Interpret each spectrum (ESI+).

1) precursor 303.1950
m/z=81.0700; int=24; ion=C6H9+ / m/z=93.0698; int=20; ion=C7H9+ / m/z=95.0855; int=24; ion=C7H11+ / m/z=97.0647; int=36; ion=C6H9O+ / m/z=107.0854; int=17; ion=C8H11+ / m/z=135.0803; int=20; ion=C9H11O+ / m/z=137.0596; int=100; ion=C8H9O2+ / m/z=161.1324; int=23; ion=C12H17+ / m/z=173.1324; int=16 / m/z=303.1954; int=76; ion=C19H27O3+ (precursor)
Annotation: Level 3: related to the [M+H]+ ion of nandrolone, CC12CCC3C4=C(CCC3C1CCC2O)CC(=O)CC4, with +CO (+27.9949 Da). (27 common, 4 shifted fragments) So [M+H]+ of C19H26O3. The scaffold is a hypothesis. Eluted at 5.4 min.

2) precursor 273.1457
m/z=117.0698; int=15; ion=C9H9+ / m/z=129.0697; int=11; ion=C10H9+ / m/z=131.0855; int=21; ion=C10H11+ / m/z=145.1008; int=16; ion=C11H13+ / m/z=157.1012; int=10; ion=C12H13+ / m/z=159.1168; int=22; ion=C12H15+ / m/z=171.1167; int=18; ion=C13H15+ / m/z=237.1635; int=10 / m/z=255.1743; int=15 / m/z=273.1459; int=100; ion=C15H22NaO3+ (precursor)
Annotation: Likely formula C15H22O3 ([M+Na]+, ion C15H22NaO3+). Eluted at 5.1 min.

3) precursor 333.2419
m/z=81.0699; int=30; ion=C6H9+ / m/z=91.0541; int=28; ion=C7H7+ / m/z=93.0698; int=28; ion=C7H9+ / m/z=95.0854; int=33; ion=C7H11+ / m/z=105.0698; int=100; ion=C8H9+ / m/z=119.0853; int=30; ion=C9H11+ / m/z=133.1010; int=33; ion=C10H13+ / m/z=175.1478; int=37; ion=C13H19+ / m/z=241.1947; int=42; ion=C18H25+ loss of C3H8O3 / m/z=333.2415; int=96; ion=C21H33O3+ (precursor)
Annotation: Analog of *OCC1CO1 with * = one 20:4 acyl chain; mass difference -28.0313, -C2H4. (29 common, 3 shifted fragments) That gives C21H32O3 ([M+H]+). Most simply C2H4 fewer (chain two carbons shorter), position undetermined. The scaffold is a hypothesis. Eluted at 5.3 min.

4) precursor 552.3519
m/z=60.0810; int=3 / m/z=73.0286; int=3 / m/z=86.0965; int=3 / m/z=104.1069; int=100; ion=C5H14NO+ / m/z=132.1018; int=24; ion=C6H14NO2+ / m/z=178.1076; int=4; ion=C7H16NO4+ / m/z=534.3403; int=16; ion=C30H48NO7+ loss of H2O / m/z=552.3538; int=11; ion=C30H50NO8+ (precursor)
Annotation: Formula only (level 4): ion C30H50NO8+; adduct uncertain. Eluted at 5.1 min.

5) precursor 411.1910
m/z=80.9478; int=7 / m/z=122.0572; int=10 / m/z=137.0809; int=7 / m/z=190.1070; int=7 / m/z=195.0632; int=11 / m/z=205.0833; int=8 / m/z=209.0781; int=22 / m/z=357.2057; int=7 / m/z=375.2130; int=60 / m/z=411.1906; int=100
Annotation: No annotation. Eluted at 5.5 min.

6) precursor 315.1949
m/z=81.0700; int=18; ion=C6H9+ / m/z=87.0441; int=28; ion=C4H7O2+ / m/z=105.0694; int=24; ion=C8H9+ / m/z=117.0698; int=21; ion=C9H9+ / m/z=131.0853; int=23; ion=C10H11+ / m/z=143.0859; int=26; ion=C11H11+ / m/z=149.0960; int=21 / m/z=185.1317; int=26; ion=C14H17+ / m/z=297.1852; int=42; ion=C20H25O2+ loss of H2O / m/z=315.1946; int=100; ion=C20H27O3+ (precursor)
Annotation: Level 3: related to the [M+H-H2O]+ ion of PGB1, CCCCCC(O)C=CC1=C(CCCCCCC(=O)O)C(=O)CC1, with -H4 (-4.0313 Da). (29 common, 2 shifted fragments) Ion formula C20H27O3+. Treat the relationship as a lead only. Eluted at 5.5 min.

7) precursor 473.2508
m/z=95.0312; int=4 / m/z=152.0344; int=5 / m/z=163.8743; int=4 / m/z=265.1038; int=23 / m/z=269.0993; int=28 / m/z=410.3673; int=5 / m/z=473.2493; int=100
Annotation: No confident match or formula. Eluted at 5.2 min.

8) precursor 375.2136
m/z=81.0699; int=3; ion=C6H9+ / m/z=91.0543; int=3; ion=C7H7+ / m/z=93.0699; int=4; ion=C7H9+ / m/z=189.1268; int=3; ion=C13H17O+ / m/z=205.0843; int=3; ion=C10H14NaO3+ / m/z=209.0780; int=7; ion=C9H14NaO4+ / m/z=235.0935; int=12; ion=C11H16NaO4+ / m/z=339.1639; int=3 / m/z=357.1702; int=12 / m/z=375.2148; int=100; ion=C20H32NaO5+ (precursor)
Annotation: Likely formula C20H32O5 ([M+Na]+, ion C20H32NaO5+). Eluted at 5.4 min.
Ranked candidates for C20H32O5 [M+Na]+: PGI2, CCCCCC(O)C=CC1C(O)CC2OC(=CCCCC(=O)O)CC21 0.45; Thromboxane A2, CCCCCC(O)C=CC1OC2CC(O2)C1CC=CCCCC(=O)O 0.16; CCCCCC=CC=CC1CC(C(O)CC=CCCCC(=O)O)OO1 0.05; CCCCCC=CCC(O)C(O)C=CC1CC=CC(O)CCC(=O)O1 (in silico) 0.03; other 0.31

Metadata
Source given for the study: environmental samples
Instrument: Q Exactive
Preparation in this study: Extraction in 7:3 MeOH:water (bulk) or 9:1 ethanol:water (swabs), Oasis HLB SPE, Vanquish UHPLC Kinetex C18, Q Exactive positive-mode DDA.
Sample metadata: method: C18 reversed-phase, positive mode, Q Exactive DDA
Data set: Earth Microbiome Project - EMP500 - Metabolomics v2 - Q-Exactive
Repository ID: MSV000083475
